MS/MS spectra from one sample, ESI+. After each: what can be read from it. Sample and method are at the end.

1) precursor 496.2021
strong (>30%): 204.087 [C8H14NO5+] 138.055 [C7H8NO2+] 126.055 [C6H8NO2+]
medium (5-30%): 186.076 [C8H12NO4+] 168.066 [C8H10NO3+] 144.065 [C6H10NO3+] 129.055 [C6H9O3+] 85.029 [C4H5O2+] 84.044 [C4H6NO+] 71.049 [C4H7O+]
weak (<5%): 350.144 [C14H24NO9+] 111.044 [C6H7O2+] 98.060 [C5H8NO+] 96.044 83.049
ID: The ion is C20H34NO13+. Class: Organooxygen compounds. (p = 1.00). Elutes at 5.3 min.

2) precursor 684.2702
strong (>30%): 204.087 [C8H14NO5+] 171.065 [C8H11O4+] 138.055 [C7H8NO2+] 129.055 [C6H9O3+] 126.055 [C6H8NO2+] 85.029 [C4H5O2+] 71.049 [C4H7O+]
medium (5-30%): 239.092 [C12H15O5+] 189.076 [C8H13O5+] 186.076 [C8H12NO4+] 168.066 [C8H10NO3+] 153.055 [C8H9O3+] 147.065 [C6H11O4+] 144.066 [C6H10NO3+] 127.039 [C6H7O3+] 111.044 [C6H7O2+] 84.044 [C4H6NO+] 83.049 [C5H7O+] 57.034 [C3H5O+]
weak (<5%): 275.113 201.075 117.055 113.060 [C6H9O2+] 109.028 99.044 95.049 75.044 69.034 [C4H5O+]
ID: The ion is C28H46NO18+. Class: Organooxygen compounds. (p = 0.99). Elutes at 5.4 min.

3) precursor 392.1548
strong (>30%): 189.076 [C8H13O5+] 171.065 [C8H11O4+] 138.055 [C7H8NO2+] 129.055 [C6H9O3+] 126.055 [C6H8NO2+] 111.044 [C6H7O2+] 85.028 [C4H5O2+]
medium (5-30%): 204.086 [C8H14NO5+] 186.076 [C8H12NO4+] 168.066 [C8H10NO3+] 144.066 [C6H10NO3+] 127.039 [C6H7O3+] 84.044 [C4H6NO+] 83.049 [C5H7O+]
weak (<5%): 115.058 98.060
ID: The ion is C16H26NO10+. (p = 0.99). Elutes at 5.4 min.

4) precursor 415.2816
strong (>30%): 415.280 [C24H40NaO4+ precursor] 119.086 [C9H11+]
medium (5-30%): 398.243 397.313 334.191 173.132 [C13H17+] 161.133 [C12H17+] 159.117 [C12H15+] 147.117 [C11H15+] 145.101 [C11H13+] 135.117 [C10H15+] 133.101 [C10H13+] 131.085 [C10H11+] 121.101 [C9H13+] 109.101 [C8H13+] 107.086 [C8H11+] 105.070 [C8H9+] 95.086 [C7H11+] 93.070 [C7H9+] 84.081 81.070 [C6H9+] 67.055 [C5H7+]
weak (<5%): 255.210 [C19H27+] 241.194 [C18H25+] 130.086 129.102 91.054 [C7H7+] 79.054 [C6H7+]
ID: Likely formula C24H40O4 ([M+Na]+, ion C24H40NaO4+). Class: Steroids and steroid derivatives. (p = 0.96). Elutes at 5.4 min.

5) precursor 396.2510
strong (>30%): 242.248 [C15H32NO+] 224.237 [C15H30N+]
medium (5-30%): 396.251 [C18H39NO6P+ precursor] 378.240 [C18H37NO5P+ (loss of H2O)] 322.215 [C15H33NO4P+ (loss of C3H6O2)] 84.081 [C5H10N+]
weak (<5%): 155.011 [C3H8O5P+] 145.101 109.101 97.101 [C7H13+] 95.086 [C7H11+] 81.070 [C6H9+] 77.006 69.070 [C5H9+] 67.055 58.066 55.055 [C4H7+]
ID: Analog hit: LPE O-16:1 | [M+H]+ | delta -42.0470 | -C3H6. Formula C18H38NO6P, [M+H]+. Most simply C3H6 fewer (shorter chain), position undetermined. The formula is firmer than the structure. Elutes at 5.5 min.

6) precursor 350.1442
strong (>30%): 204.087 [C8H14NO5+] 168.066 [C8H10NO3+] 138.055 [C7H8NO2+] 126.055 [C6H8NO2+] 85.029 [C4H5O2+] 84.044 [C4H6NO+] 71.049 [C4H7O+]
medium (5-30%): 186.076 [C8H12NO4+] 144.065 [C6H10NO3+] 129.054 [C6H9O3+]
weak (<5%): 130.049 [C5H8NO3+] 118.090 111.044 98.060 96.044 [C5H6NO+] 83.050 [C5H7O+] 76.022 57.034
ID: The ion is C14H24NO9+. (p = 1.00). Elutes at 5.5 min.

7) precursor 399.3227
strong (>30%): 115.087 [C5H11N2O+]
medium (5-30%): 399.324 [C22H43N2O4+ precursor] 381.313 363.302 147.117 [C11H15+] 145.061 [C5H9N2O3+] 135.117 [C10H15+] 133.101 [C10H13+] 121.101 [C9H13+] 116.071 [C5H10NO2+] 109.101 [C8H13+] 107.086 [C8H11+] 95.086 [C7H11+] 93.070 [C7H9+] 88.039 [C3H6NO2+] 81.070 [C6H9+] 70.065 [C4H8N+]
weak (<5%): 289.180 175.148 161.133 [C12H17+] 159.117 [C12H15+] 149.132 [C11H17+] 145.102 127.021 119.086 [C9H11+] 97.101 79.054 [C6H7+] 67.054 [C5H7+]
ID: Likely formula C22H42N2O4 ([M+H]+, ion C22H43N2O4+). Class: Carboxylic acids and derivatives. (p = 0.92). Elutes at 5.5 min.

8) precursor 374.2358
strong (>30%): 356.266 193.195 [C14H25+] 118.050 [C4H8NO3+] 95.085 [C7H11+] 81.070 [C6H9+] 72.045 [C3H6NO+]
medium (5-30%): 285.187 [C16H29O2S+ (loss of C3H7NO2)] 235.205 [C16H27O+] 217.195 [C16H25+] 161.132 [C12H17+] 147.117 [C11H15+] 135.117 [C10H15+] 133.101 [C10H13+] 123.117 [C9H15+] 121.101 [C9H13+] 119.086 [C9H11+] 109.101 [C8H13+] 107.086 [C8H11+] 97.101 [C7H13+] 93.070 [C7H9+] 88.039 [C3H6NO2+] 83.086 [C6H11+] 76.040 [C2H6NO2+] 74.060 [C3H8NO+] 69.070 [C5H9+] 67.055 [C5H7+] 57.070 [C4H9+] 55.055 [C4H7+]
ID: Level 4: C19H36NO4S+. Elutes at 5.6 min.

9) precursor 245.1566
strong (>30%): 245.157 [C13H25O2S+ precursor] 97.101 [C7H13+] 83.086 [C6H11+] 69.070 [C5H9+]
medium (5-30%): 217.163 [C12H25OS+ (loss of CO)] 163.148 [C12H19+ (loss of CH6O2S)] 161.132 [C12H17+ (loss of CH8O2S)] 157.101 135.117 [C10H15+] 133.101 [C10H13+] 121.101 [C9H13+] 119.085 [C9H11+] 111.117 [C8H15+] 109.101 [C8H13+] 107.085 [C8H11+] 95.086 [C7H11+] 93.070 [C7H9+] 81.070 [C6H9+] 75.026 [C3H7S+] 67.054 [C5H7+] 61.011 [C2H5S+] 55.055 [C4H7+] 55.018 [C3H3O+]
weak (<5%): 137.132 [C10H17+] 98.984 97.065 [C6H9O+] 71.086 [C5H11+] 57.070 [C4H9+]
ID: The ion is C13H25O2S+. (p = 0.98). Elutes at 5.6 min.

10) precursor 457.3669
strong (>30%): 457.371 [C30H49O3+ precursor] 283.242 231.174 207.174 189.164 [C14H21+] 187.148 [C14H19+] 161.132 [C12H17+] 159.117 [C12H15+] 147.117 [C11H15+] 143.107 135.117 [C10H15+] 133.101 [C10H13+] 127.075 123.117 [C9H15+] 121.101 [C9H13+] 119.085 [C9H11+] 109.101 [C8H13+] 107.085 [C8H11+] 99.080 95.086 [C7H11+] 81.070 [C6H9+]
medium (5-30%): 439.360 301.253 191.179 [C14H23+] 175.148 [C13H19+] 173.132 [C13H17+] 145.101 [C11H13+] 93.070 [C7H9+]
ID: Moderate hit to Ursolic acid, CC1CCC2(C(=O)O)CCC3(C)C(=CCC4C5(C)CCC(O)C(C)(C)C5CCC43C)C2C1C; C30H48O3 as [M+H]+. The formula is firmer than the structure. Belongs to Prenol lipids. Elutes at 5.6 min.

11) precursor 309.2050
strong (>30%): 309.204 [C18H29O4+ precursor] 217.122 203.143 185.132 175.148 [C13H19+] 161.132 [C12H17+] 133.101 [C10H13+] 119.086 [C9H11+] 105.070 [C8H9+]
medium (5-30%): 263.164 199.111 189.128 [C13H17O+] 175.112 171.117 159.117 [C12H15+] 157.101 [C12H13+] 147.117 [C11H15+] 143.085 [C11H11+] 131.085 [C10H11+] 129.070 [C10H9+] 121.101 [C9H13+] 109.101 [C8H13+] 107.085 [C8H11+] 95.085 [C7H11+] 93.070 [C7H9+] 91.054 [C7H7+] 81.070 [C6H9+] 79.054 [C6H7+]
ID: Level 3: related to the [M+H]+ ion of 3-HYDROXY-4-(SUCCIN-2-YL)-CARYOLANE delta-LACTONE, CC12CCC3C(CC3(C)C)C3(C1)OC(=O)CC(C(=O)O)C3CC2, with -C (-12.0000 Da). Formula C18H28O4, [M+H]+. The scaffold is a hypothesis. Elutes at 5.7 min.

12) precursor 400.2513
strong (>30%): 337.220 [C20H33O2S+ (loss of CH5NO2)] 135.117 [C10H15+] 121.101 [C9H13+] 109.101 [C8H13+] 107.085 [C8H11+] 95.086 [C7H11+] 93.070 [C7H9+] 81.070 [C6H9+] 67.055 [C5H7+]
medium (5-30%): 400.252 [C21H38NO4S+ precursor] 319.209 [C20H31OS+ (loss of CH7NO3)] 243.211 [C18H27+] 219.212 169.104 [C10H17S+] 161.132 [C12H17+] 159.117 [C12H15+] 149.132 [C11H17+] 149.096 [C10H13O+] 135.080 [C9H11O+] 133.101 [C10H13+] 131.085 [C10H11+] 123.117 [C9H15+] 119.085 [C9H11+] 105.070 [C8H9+] 83.086 [C6H11+] 79.054 [C6H7+] 69.070 [C5H9+] 55.055 [C4H7+]
ID: Tentative composition C21H38NO4S+. (p = 0.85). Elutes at 5.7 min.

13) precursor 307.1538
strong (>30%): 307.154 [C17H23O5+ precursor] 201.127 [C14H17O+] 173.132 [C13H17+] 159.117 [C12H15+]
medium (5-30%): 219.138 [C14H19O2+ (loss of C3H4O3)] 183.117 [C14H15+] 157.101 [C12H13+] 155.086 [C12H11+] 145.101 [C11H13+] 131.085 [C10H11+] 123.117 [C9H15+] 117.070 [C9H9+] 109.101 [C8H13+] 105.070 [C8H9+] 95.086 [C7H11+] 81.070 [C6H9+] 67.055 [C5H7+]
weak (<5%): 289.263 173.097 159.081 [C11H11O+] 137.133 129.070 119.086 [C9H11+] 107.085 [C8H11+] 93.070 [C7H9+] 91.054 [C7H7+] 79.054 [C6H7+] 69.070
ID: The ion is C17H23O5+. (p = 0.99). Elutes at 5.7 min.

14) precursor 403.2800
strong (>30%): 145.061 [C5H9N2O3+] 116.090 115.087 [C5H11N2O+] 106.050 [C3H8NO3+] 70.065 [C4H8N+]
medium (5-30%): 385.332 385.272 367.322 367.259 [C20H35N2O4+ (loss of 2 H2O)] 300.199 298.237 [C17H32NO3+] 283.226 [C17H31O3+] 252.232 [C16H30NO+] 240.178 223.205 [C15H27O+] 163.071 [C5H11N2O4+] 121.101 [C9H13+] 117.092 116.070 [C5H10NO2+] 116.034 [C4H6NO3+] 107.086 [C8H11+] 95.086 [C7H11+] 85.029 [C4H5O2+] 81.070 [C6H9+] 71.069 69.070 [C5H9+] 67.054 [C5H7+] 60.045 [C2H6NO+]
ID: Likely formula C20H38N2O6 ([M+H]+, ion C20H39N2O6+). Class: Carboxylic acids and derivatives. (p = 0.95). Elutes at 5.7 min.
Structure candidates for C20H38N2O6 [M+H]+, most likely first: CCCCCCCCCCCCC(O)CC(=O)NCC(=O)NC(CO)C(=O)O (in silico) 8%; CC(C)CCCCCCCCCC(O)CC(=O)NCC(=O)NC(CO)C(=O)O (in silico) 7%; other 85%

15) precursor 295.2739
strong (>30%): 295.274 [C18H35N2O+ precursor] 277.264 [C18H33N2+ (loss of H2O)] 109.076 [C6H9N2+]
medium (5-30%): 277.220 121.101 [C9H13+] 107.085 [C8H11+] 105.070 [C8H9+] 95.085 [C7H11+] 93.070 [C7H9+] 81.070 [C6H9+] 69.070 [C5H9+] 67.055 [C5H7+]
weak (<5%): 151.111 149.133 147.117 139.111 135.116 [C10H15+] 133.101 133.065 125.096 119.085 [C9H11+] 109.101 [C8H13+] 99.080 97.101 83.086 79.054 71.086 55.055
ID: Precursor ion composition C18H35N2O+; no structure assigned. Elutes at 5.8 min.

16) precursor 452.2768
strong (>30%): 311.258 [C19H35O3+] 184.073 [C5H15NO4P+] 104.107 [C5H14NO+] 86.097 [C5H12N+]
medium (5-30%): 311.224 280.263 [C18H34NO+] 240.100 [C8H19NO5P+] 237.221 [C16H29O+] 181.026 [C5H10O5P+] 155.010 [C3H8O5P+] 135.116 [C10H15+] 125.000 [C2H6O4P+] 121.101 [C9H13+] 109.102 [C8H13+] 98.984 [H4O4P+] 97.101 [C7H13+] 95.086 [C7H11+] 85.029 [C4H5O2+] 83.086 [C6H11+] 81.070 [C6H9+] 69.070 [C5H9+] 67.055 [C5H7+] 62.061 [C2H8NO+] 60.081 [C3H10N+] 58.066 [C3H8N+] 57.070 [C4H9+]
weak (<5%): 123.117 57.034 [C3H5O+]
ID: The ion is C21H43NO7P+. Class: Glycerophospholipids. (p = 0.99). Elutes at 5.8 min.

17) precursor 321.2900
strong (>30%): 321.290 [C20H37N2O+ precursor] 303.279 [C20H35N2+ (loss of H2O)] 149.107 [C9H13N2+]
medium (5-30%): 275.200 151.112
weak (<5%): 257.189 177.127 165.127 145.101 133.101 131.085 121.101 119.086 109.101 107.085 95.086 93.070 81.070 67.054
ID: The ion is C20H37N2O+. (p = 0.99). Elutes at 5.9 min.

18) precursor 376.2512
strong (>30%): 376.253 [C19H38NO4S+ precursor] 359.225 [C19H35O4S+ (loss of NH3)] 278.247 [C18H32NO+ (loss of CH6O3S)] 237.221 [C16H29O+] 227.183 [C14H27S+] 219.211 [C16H27+] 149.133 [C11H17+] 135.117 [C10H15+] 121.101 [C9H13+] 97.101 [C7H13+] 95.085 [C7H11+] 83.086 [C6H11+] 81.070 [C6H9+] 71.086 [C5H11+] 69.070 [C5H9+] 57.070 [C4H9+]
medium (5-30%): 255.232 [C16H31O2+] 167.143 [C11H19O+] 163.148 [C12H19+] 153.127 [C10H17O+] 139.112 [C9H15O+] 125.096 [C8H13O+] 123.116 [C9H15+] 109.101 [C8H13+] 107.085 [C8H11+] 93.070 [C7H9+] 85.101 [C6H13+] 55.055 [C4H7+]
ID: Likely formula C19H37NO4S ([M+H]+, ion C19H38NO4S+). (p = 0.92). Elutes at 5.9 min.

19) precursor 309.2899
strong (>30%): 309.290 [C19H37N2O+ precursor] 291.279 [C19H35N2+ (loss of H2O)] 109.076 [C6H9N2+]
weak (<5%): 250.253 123.092
ID: The ion is C19H37N2O+. (p = 1.00). Elutes at 6.0 min.

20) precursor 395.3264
strong (>30%): 395.327 [C23H43N2O3+ precursor] 377.316 [C23H41N2O2+ (loss of H2O)] 195.113 [C10H15N2O2+]
medium (5-30%): 291.280 [C19H35N2+] 173.132 [C13H17+] 165.102 [C9H13N2O+] 159.117 [C12H15+] 155.010 109.101 [C8H13+] 109.076 [C6H9N2+] 98.984 95.085 [C7H11+] 87.044 [C4H7O2+] 81.070 [C6H9+]
weak (<5%): 377.274 277.264 [C18H33N2+] 161.132 157.101 [C12H13+] 145.101 [C11H13+] 135.117 [C10H15+] 121.101 107.085 [C8H11+] 105.070 97.101 85.029 [C4H5O2+] 69.070
ID: The ion is C23H43N2O3+. (p = 0.96). Elutes at 6.1 min.

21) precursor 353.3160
strong (>30%): 353.316 [C21H41N2O2+ precursor] 335.305 [C21H39N2O+ (loss of H2O)] 153.102 [C8H13N2O+]
medium (5-30%): 81.070 [C6H9+]
weak (<5%): 317.295 294.278 [C19H36NO+ (loss of C2H5NO)] 279.222 261.220 161.132 152.115 125.107 121.101 109.101 109.076 [C6H9N2+] 107.085 95.085 93.070 83.086 69.070 67.055 [C5H7+]
ID: The ion is C21H41N2O2+. (p = 0.99). Elutes at 6.1 min.

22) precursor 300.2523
strong (>30%): 300.256 [C17H34NO3+ precursor] 282.243 [C17H32NO2+ (loss of H2O)] 86.060 [C4H8NO+] 62.060 [C2H8NO+]
medium (5-30%): 282.278 226.168 109.101 [C8H13+] 97.101 [C7H13+] 96.089 95.085 [C7H11+] 85.101 [C6H13+] 83.086 [C6H11+] 81.070 [C6H9+] 71.086 [C5H11+] 69.070 [C5H9+] 67.055 [C5H7+] 57.070 [C4H9+] 57.034 [C3H5O+]
weak (<5%): 212.152 170.105 156.089 123.117 [C9H15+] 110.105 93.070 88.039 86.105 58.074 55.055
ID: Likely formula C17H33NO3 ([M+H]+, ion C17H34NO3+). (p = 0.85). Elutes at 6.2 min.
Structure candidates for C17H33NO3 [M+H]+, most likely first: CCCCCCCCCCCCC(=O)CC(=O)NCCO (in silico) 6%; 2-[methyl(tetradecanoyl)amino]acetic acid, CCCCCCCCCCCCCC(=O)N(C)CC(=O)O 3%; CCCCC(=O)CCCCCCCCCC(=O)NCCO (in silico) 3%; other 88%

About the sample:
Source given for the study: environmental samples
Mass spectrometer: Q Exactive
Preparation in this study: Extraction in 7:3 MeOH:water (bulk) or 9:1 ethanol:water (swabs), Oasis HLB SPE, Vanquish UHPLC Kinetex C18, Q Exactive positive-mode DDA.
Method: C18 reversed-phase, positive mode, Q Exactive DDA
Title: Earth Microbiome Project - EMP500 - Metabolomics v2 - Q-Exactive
